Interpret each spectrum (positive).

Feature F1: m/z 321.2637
+++ [above 50% of base peak]: 89.0599
++ [10-50%]: 85.1014 [C6H13+] 133.0861 195.1229 [C8H19O5+]
+ [below 10%]: 107.0704 [C4H11O3+] 151.0967 [C6H15O4+] 177.1125 321.2666 [C17H37O5+ precursor]
Interpretation: Ion formula C17H37O5+; adduct and structure open. Likely class: Organooxygen compounds. Observed at 10.1 min.

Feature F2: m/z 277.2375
+++ [above 50% of base peak]: 89.0598
++ [10-50%]: 85.1013 [C6H13+] 97.1013 [C7H13+] 119.0857 [C9H11+] 133.0860 151.0966 [C6H15O4+] 175.0577 185.1324 189.0735 203.0886 259.1723 259.2058
+ [below 10%]: 81.0702 [C6H9+] 83.0855 [C6H11+] 95.0857 [C7H11+] 105.0700 [C8H9+] 107.0858 [C8H11+] 109.1011 [C8H13+] 121.1012 [C9H13+] 157.0495 157.1015 217.1586
Interpretation: Likely formula C15H32O4 ([M+H]+, ion C15H33O4+). Observed at 10.0 min.
Chance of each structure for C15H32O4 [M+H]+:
2-[2-(2-nonoxyethoxy)ethoxy]ethanol, CCCCCCCCCOCCOCCOCCO, p=0.17
not listed, p=0.83

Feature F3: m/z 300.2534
+++ [above 50% of base peak]: 127.1119 [C8H15O+] 156.1385 [C9H18NO+]
++ [10-50%]: 81.0701 [C6H9+] 97.1014 [C7H13+] 109.1013 [C8H13+] 121.1013 [C9H13+] 139.1119 [C9H15O+] 155.1068 [C9H15O2+] 172.1334 [C9H18NO2+] 173.1174 [C9H17O3+] 174.1491 [C9H20NO2+] 283.2270 [C17H31O3+ loss of NH3] 300.2544 [C17H34NO3+ precursor]
+ [below 10%]: 83.0858 93.0701 [C7H9+] 95.0857 [C7H11+] 97.0649 [C6H9O+] 100.0758 [C5H10NO+] 111.1169 [C8H15+] 137.0964 [C9H13O+] 183.1746 265.2167 [C17H29O2+ loss of H2O + NH3]
Interpretation: Ion formula C17H34NO3+; adduct and structure open. Observed at 10.1 min.

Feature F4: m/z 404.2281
+++ [above 50% of base peak]: 173.0811 [C8H13O4+] 387.2014 [C19H31O8+ loss of NH3]
++ [10-50%]: 111.0442 [C6H7O2+] 155.0705 [C8H11O3+] 175.0157 331.1310
+ [below 10%]: 83.0493 [C5H7O+] 101.0599 [C5H9O2+] 129.0548 [C6H9O3+] 241.1439 [C13H21O4+] 259.1539 [C13H23O5+]
Interpretation: Likely formula C19H30O8 ([M+NH4]+, ion C19H34NO8+). Likely class: Carboxylic acids and derivatives. Observed at 9.6 min.
Chance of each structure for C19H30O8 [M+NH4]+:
CC1(C)COC(=O)CCCCC(=O)OCCOC(=O)CCCCC(=O)OC1, p=0.43
not listed, p=0.57

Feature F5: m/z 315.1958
+++ [above 50% of base peak]: 315.1945 [C20H27O3+ precursor]
++ [10-50%]: 81.0702 [C6H9+] 93.0699 [C7H9+] 95.0856 [C7H11+] 107.0857 [C8H11+] 109.1011 [C8H13+] 121.1014 [C9H13+] 251.1790 [C19H23+ loss of CH2O2 + H2O] 269.1901 [C19H25O+ loss of CH2O2] 270.2432 271.2269 280.2353 297.1852 [C20H25O2+ loss of H2O]
+ [below 10%]: 83.0857 [C6H11+] 97.1010 [C7H13+] 111.0805 [C7H11O+] 133.1013 [C10H13+] 135.1168 [C10H15+] 145.1011 [C11H13+] 171.1167 [C13H15+] 255.1748 [C18H23O+ loss of C2H4O2] 279.1739 [C20H23O+ loss of 2 H2O]
Interpretation: Ion formula C20H27O3+; adduct and structure open. Observed at 9.9 min.

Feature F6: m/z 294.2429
+++ [above 50% of base peak]: 89.0598 151.0965 249.1851 [C16H25O2+ loss of C2H7N]
++ [10-50%]: 81.0699 [C6H9+] 87.0442 [C4H7O2+] 93.0699 [C7H9+] 95.0855 [C7H11+] 99.0804 [C6H11O+] 107.0853 [C8H11+] 115.1118 [C7H15O+] 121.1012 [C9H13+] 133.1012 [C10H13+] 135.1170 [C10H15+] 161.1327 [C12H17+] 173.1541 [C10H21O2+] 179.1431 [C12H19O+] 196.1689 [C12H22NO+ loss of C6H10O] 213.1641 [C16H21+ loss of C2H11NO2] 231.1747 [C16H23O+ loss of C2H9NO] 252.1469 276.2032 277.2157 [C18H29O2+ loss of NH3]
Interpretation: Ion formula C18H32NO2+; adduct and structure open. Observed at 10.0 min.

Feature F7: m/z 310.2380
+++ [above 50% of base peak]: 139.0156 217.1590 [C15H21O+ loss of C3H11NO2] 257.1901 [C18H25O+ loss of 2 H2O + NH3] 293.2111 [C18H29O3+ loss of NH3]
++ [10-50%]: 98.9843 140.0190 197.0576 198.0611 275.2009 [C18H27O2+ loss of H2O + NH3]
+ [below 10%]: 95.0857 [C7H11+] 113.0962 131.0855 [C10H11+] 183.1169 187.1484 197.1324 [C15H17+] 199.1481 201.1284 213.1639 [C16H21+ loss of C2H11NO3] 215.1797 [C16H23+ loss of C2H9NO3] 229.1956 [C17H25+ loss of CH7NO3] 239.1802 [C18H23+ loss of H9NO3] 293.1765
Interpretation: Likely formula C18H28O3 ([M+NH4]+, ion C18H32NO3+). Observed at 10.1 min.

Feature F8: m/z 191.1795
+++ [above 50% of base peak]: 135.1169 [C10H15+ loss of C4H8]
++ [10-50%]: 83.0857 [C6H11+] 93.0700 [C7H9+ loss of C7H14] 105.0699 [C8H9+ loss of C6H14] 107.0856 [C8H11+ loss of C6H12] 119.0856 [C9H11+ loss of C5H12] 121.1013 [C9H13+ loss of C5H10] 133.1012 [C10H13+ loss of C4H10] 149.1330 [C11H17+ loss of C3H6] 191.1795 [C14H23+ precursor]
+ [below 10%]: 79.0545 [C6H7+] 81.0703 [C6H9+] 91.0542 [C7H7+] 95.0856 [C7H11+ loss of C7H12] 109.1014 [C8H13+ loss of C6H10] 120.0936 131.0856 145.1012 149.0965 161.1326 173.0957 173.1326
Interpretation: Ion formula C14H23+; adduct and structure open. Possibly formed in the source. Observed at 9.8 min.

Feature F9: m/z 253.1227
+++ [above 50% of base peak]: 193.1014 [C15H13+ loss of C2H4O2] 207.1170 [C16H15+ loss of CH2O2] 235.1121 [C17H15O+ loss of H2O]
++ [10-50%]: 95.0857 [C7H11+] 107.0858 [C8H11+] 119.0856 [C9H11+] 153.0917 [C9H13O2+] 161.0601 [C10H9O2+ loss of C7H8] 175.0755 [C11H11O2+ loss of C6H6] 175.1482 192.0936 [C15H12+•] 225.1272 [C16H17O+ loss of CO] 235.1694 253.1216 [C17H17O2+ precursor]
+ [below 10%]: 81.0701 [C6H9+] 98.9844 109.1013 121.1013 [C9H13+] 133.1006 [C10H13+] 135.1171 147.1174 151.1120
Interpretation: Ion formula C17H17O2+; adduct and structure open. Observed at 9.9 min.

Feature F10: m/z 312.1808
+++ [above 50% of base peak]: 105.0336 [C7H5O+] 149.0599 [C9H9O2+]
++ [10-50%]: 89.0598 [C4H9O2+] 177.0547
+ [below 10%]: 145.1224 [C8H17O2+] 239.0915 [C12H15O5+ loss of C4H11N] 295.1542 [C16H23O5+ loss of NH3]
Interpretation: Ion formula C16H26NO5+; adduct and structure open. Likely class: Benzene and substituted derivatives. Observed at 10.1 min.

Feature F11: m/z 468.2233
+++ [above 50% of base peak]: 193.0497 [C10H9O4+] 451.1967 [C23H31O9+ loss of NH3]
++ [10-50%]: 149.0235 [C8H5O3+] 155.0705 [C8H11O3+] 217.0863 [C13H13O3+] 255.0864 [C12H15O6+]
+ [below 10%]: 89.0599 [C4H9O2+] 93.0700 [C7H9+] 95.0856 [C7H11+] 107.0857 [C8H11+] 109.0649 [C7H9O+] 109.1015 [C8H13+] 111.0442 [C6H7O2+] 113.0596 [C6H9O2+] 133.1013 [C10H13+] 149.0963 [C10H13O+] 173.0817 [C8H13O4+] 179.1073 [C11H15O2+] 239.1483 [C10H23O6+] 261.1129 [C15H17O4+] 323.1484 [C17H23O6+] 365.1233 [C18H21O8+]
Interpretation: Likely formula C23H30O9 ([M+NH4]+, ion C23H34NO9+). Likely class: Carboxylic acids and derivatives. Observed at 10.0 min.

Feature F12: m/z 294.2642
+++ [above 50% of base peak]: 89.0598 151.0965 [C6H15O4+]
++ [10-50%]: 85.1013 [C6H13+] 133.0859 277.2374 [C15H33O4+ loss of NH3]
+ [below 10%]: 107.0703 [C4H11O3+] 215.2007
Interpretation: Likely formula C15H32O4 ([M+NH4]+, ion C15H36NO4+). Likely class: Organooxygen compounds. Observed at 10.1 min.
Chance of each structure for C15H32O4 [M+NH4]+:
2-[2-(2-nonoxyethoxy)ethoxy]ethanol, CCCCCCCCCOCCOCCOCCO, p=0.45
2-[2-[2-(7-methyloctoxy)ethoxy]ethoxy]ethanol, CC(C)CCCCCCOCCOCCOCCO, p=0.04
not listed, p=0.51

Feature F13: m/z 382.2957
+++ [above 50% of base peak]: 347.2585 [C22H35O3+ loss of H2O + NH3]
++ [10-50%]: 81.0702 [C6H9+] 95.0856 [C7H11+] 107.0856 [C8H11+] 109.1013 [C8H13+] 119.0858 [C9H11+] 121.1014 [C9H13+] 149.0965 [C10H13O+] 151.0756 [C9H11O2+] 155.1069 [C9H15O2+] 165.0911 [C10H13O2+] 172.1335 [C9H18NO2+] 173.1173 [C9H17O3+] 179.1069 [C11H15O2+] 263.1645 277.1801 281.1744 [C16H25O4+] 291.1957 319.2639 [C21H35O2+ loss of CH5NO2] 329.2478 [C22H33O2+ loss of 2 H2O + NH3] 365.2687 [C22H37O4+ loss of NH3] 382.2955 [C22H40NO4+ precursor]
Interpretation: Ion formula C22H40NO4+; adduct and structure open. Observed at 9.9 min.

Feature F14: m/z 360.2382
+++ [above 50% of base peak]: 115.0755 [C6H11O2+]
++ [10-50%]: 149.0598 [C9H9O2+] 229.1437 [C12H21O4+]
+ [below 10%]: 97.0649 [C6H9O+] 105.0336 [C7H5O+] 343.2128
Interpretation: Tentative composition C18H34NO6+. Observed at 10.0 min.

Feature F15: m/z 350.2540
+++ [above 50% of base peak]: 257.1750 [C14H25O4+ loss of C3H11NO2]
++ [10-50%]: 135.1169 [C10H15+] 151.0967 [C6H15O4+]
+ [below 10%]: 81.0701 89.0599 [C4H9O2+] 93.0701 95.0858 103.0755 107.0856 [C8H11+] 133.0859 [C6H13O3+] 153.1275 [C10H17O+] 231.1588 [C12H23O4+] 243.1592 301.2021 [C16H29O5+ loss of CH7NO]
Interpretation: Likely formula C17H32O6 ([M+NH4]+, ion C17H36NO6+). Observed at 10.0 min.

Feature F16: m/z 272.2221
+++ [above 50% of base peak]: 240.1960 [C14H26NO2+ loss of CH4O]
++ [10-50%]: 95.0858 [C7H11+] 156.1021 [C8H14NO2+] 172.1332 [C9H18NO2+] 177.1639 [C13H21+ loss of C2H9NO3] 194.1904 [C13H24N+ loss of C2H6O3] 237.1854 [C15H25O2+ loss of H2O + NH3]
+ [below 10%]: 81.0701 [C6H9+] 83.0858 [C6H11+] 85.1015 [C6H13+] 97.1015 [C7H13+] 107.0855 [C8H11+] 109.1012 [C8H13+] 112.0757 [C6H10NO+] 112.1121 [C7H14N+] 121.1012 [C9H13+] 135.1171 [C10H15+] 195.1744 [C13H23O+ loss of C2H7NO2] 219.1748 [C15H23O+ loss of 2 H2O + NH3] 222.1848 [C14H24NO+ loss of CH6O2] 254.2476 255.1955 [C15H27O3+ loss of NH3]
Interpretation: Ion formula C15H30NO3+; adduct and structure open. Observed at 9.7 min.

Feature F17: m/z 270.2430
+++ [above 50% of base peak]: 81.0701 [C6H9+] 85.0650 [C5H9O+] 95.0855 [C7H11+] 109.1013 [C8H13+] 137.0963 [C9H13O+] 151.1119 193.0684 253.1799 270.2441 [C16H32NO2+ precursor]
++ [10-50%]: 83.0858 [C6H11+] 97.1013 [C7H13+] 111.1168 [C8H15+] 123.0805 [C8H11O+] 123.1169 [C9H15+] 133.1011 [C10H13+] 135.1169 [C10H15+] 147.1171 [C11H15+] 179.0525 193.1589 [C13H21O+ loss of C3H11NO] 196.1417 217.1953 [C16H25+ loss of 2 H2O + NH3] 225.2214 [C15H29O+ loss of CH3NO]
Interpretation: Ion formula C16H32NO2+; adduct and structure open. Observed at 9.9 min.

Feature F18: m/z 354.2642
+++ [above 50% of base peak]: 273.2216 [C19H29O+ loss of CH7NO3]
++ [10-50%]: 147.1171 [C11H15+] 255.2109 [C19H27+ loss of CH9NO4] 319.2265 [C20H31O3+ loss of H2O + NH3]
+ [below 10%]: 81.0702 [C6H9+] 93.0701 95.0857 [C7H11+] 107.0858 [C8H11+] 109.1013 117.0547 [C5H9O3+] 121.1015 [C9H13+] 133.1015 173.1325 175.0754 [C11H11O2+] 193.1230 215.1549 229.1706 243.1235 245.2267 291.2327 301.2147 337.2386
Interpretation: Likely formula C20H32O4 ([M+NH4]+, ion C20H36NO4+). Likely class: Prenol lipids. Observed at 9.9 min.

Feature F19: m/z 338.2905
+++ [above 50% of base peak]: 89.0598
++ [10-50%]: 85.1013 [C6H13+] 133.0860 195.1228 [C8H19O5+] 321.2638 [C17H37O5+ loss of NH3]
+ [below 10%]: 107.0703 [C4H11O3+] 151.0966 [C6H15O4+] 177.1122 215.2009
Interpretation: Likely formula C17H36O5 ([M+NH4]+, ion C17H40NO5+). Observed at 10.1 min.
Chance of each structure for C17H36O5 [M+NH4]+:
2-[2-[2-(2-nonoxyethoxy)ethoxy]ethoxy]ethanol, CCCCCCCCCOCCOCCOCCOCCO, p=0.34
2-[2-[2-[2-(7-methyloctoxy)ethoxy]ethoxy]ethoxy]ethanol, CC(C)CCCCCCOCCOCCOCCOCCO, p=0.06
not listed, p=0.60

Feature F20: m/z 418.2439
+++ [above 50% of base peak]: 129.0547 [C6H9O3+] 201.1122 [C10H17O4+]
++ [10-50%]: 101.0598 [C5H9O2+] 111.0441 [C6H7O2+] 147.0653 [C6H11O4+] 183.1017 [C10H15O3+] 329.1597 [C16H25O7+ loss of C4H11NO] 401.2172 [C20H33O8+ loss of NH3]
+ [below 10%]: 83.0493 [C5H7O+] 255.1593 [C14H23O4+] 311.1494 325.0297
Interpretation: Ion formula C20H36NO8+; adduct and structure open. Observed at 9.7 min.

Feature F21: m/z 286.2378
+++ [above 50% of base peak]: 254.2116 [C15H28NO2+ loss of CH4O]
++ [10-50%]: 95.0856 [C7H11+] 191.1796 [C14H23+ loss of C2H9NO3] 208.2061 [C14H26N+ loss of C2H6O3]
+ [below 10%]: 81.0701 [C6H9+] 83.0857 97.1013 107.0856 109.1013 [C8H13+] 121.1013 [C9H13+] 135.1169 [C10H15+] 138.1278 152.1435 [C10H18N+] 201.1640 209.1901 [C14H25O+ loss of C2H7NO2] 226.2168 236.2011 [C15H26NO+ loss of CH6O2]
Interpretation: Ion formula C16H32NO3+; adduct and structure open. Observed at 10.0 min.

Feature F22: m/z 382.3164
+++ [above 50% of base peak]: 89.0598 [C4H9O2+] 133.0860 [C6H13O3+]
++ [10-50%]: 85.1014 [C6H13+] 107.0857 [C8H11+] 149.0963 [C10H13O+] 163.1332 [C8H19O3+] 167.1068 [C10H15O2+] 203.0835 239.1491 [C10H23O6+] 365.2904 [C19H41O6+ loss of NH3]
+ [below 10%]: 85.0651 107.0704 [C4H11O3+] 109.0650 121.1010 131.0857 [C10H11+] 151.0966 [C6H15O4+] 177.1122 [C8H17O4+] 185.0727 195.1225 202.0995 215.2009
Interpretation: Likely formula C19H40O6 ([M+NH4]+, ion C19H44NO6+). Likely class: Organooxygen compounds. Observed at 10.1 min.
Chance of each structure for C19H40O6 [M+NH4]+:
3,6,9,12,15-Pentaoxatetracosan-1-ol, CCCCCCCCCOCCOCCOCCOCCOCCO, p=0.18
not listed, p=0.82

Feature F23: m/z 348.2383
+++ [above 50% of base peak]: 111.0441 [C6H7O2+] 129.0547 [C6H9O3+] 143.0704 [C7H11O3+] 161.0811 [C7H13O4+]
++ [10-50%]: 83.0494 [C5H7O+] 97.0649 [C6H9O+] 101.0598 [C5H9O2+] 115.0755 [C6H11O2+] 135.1169 [C10H15+] 147.0653 [C6H11O4+] 153.1275 [C10H17O+] 171.1382 [C10H19O2+] 185.1537 [C11H21O2+] 281.1750 [C16H25O4+ loss of CH9NO2] 299.1857 [C16H27O5+ loss of CH7NO] 331.2130 [C17H31O6+ loss of NH3]
+ [below 10%]: 93.0700 [C7H9+] 95.0856 [C7H11+] 107.0855 [C8H11+] 203.1643 [C11H23O3+] 295.1915 [C17H27O4+ loss of 2 H2O + NH3] 313.2022 [C17H29O5+ loss of H2O + NH3]
Interpretation: Likely formula C17H30O6 ([M+NH4]+, ion C17H34NO6+). Likely class: Fatty Acyls. Observed at 9.8 min.

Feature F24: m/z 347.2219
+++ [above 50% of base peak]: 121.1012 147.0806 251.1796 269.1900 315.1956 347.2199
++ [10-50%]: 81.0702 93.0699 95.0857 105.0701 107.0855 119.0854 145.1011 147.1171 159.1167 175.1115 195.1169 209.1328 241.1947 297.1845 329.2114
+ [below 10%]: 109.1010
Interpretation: No confident match or formula. Observed at 9.8 min.

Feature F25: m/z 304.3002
+++ [above 50% of base peak]: 304.3001 [C21H38N+ precursor]
++ [10-50%]: 91.0543 [C7H7+] 212.2374 [C14H30N+ loss of C7H8]
+ [below 10%]: 81.0702 90.9767 95.0854 113.0599 227.1434 269.1556 286.1881 287.1678
Interpretation: [M]+ of C21H38N: Benzododecinium, CCCCCCCCCCCC[N+](C)(C)Cc1ccccc1, or an isomer much like it. Likely class: Benzene and substituted derivatives. Observed at 9.9 min.
Chance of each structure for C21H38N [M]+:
Benzododecinium, CCCCCCCCCCCC[N+](C)(C)Cc1ccccc1, p=0.95
not listed, p=0.05

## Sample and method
Source given for the study: environmental samples
MS platform: Q Exactive
Setting: coral reef
Material: reef water dissolved organic matter
Study: Moorea2021 Diel PearlJam Recharge
Tags: Coral reefs, DOM
Repository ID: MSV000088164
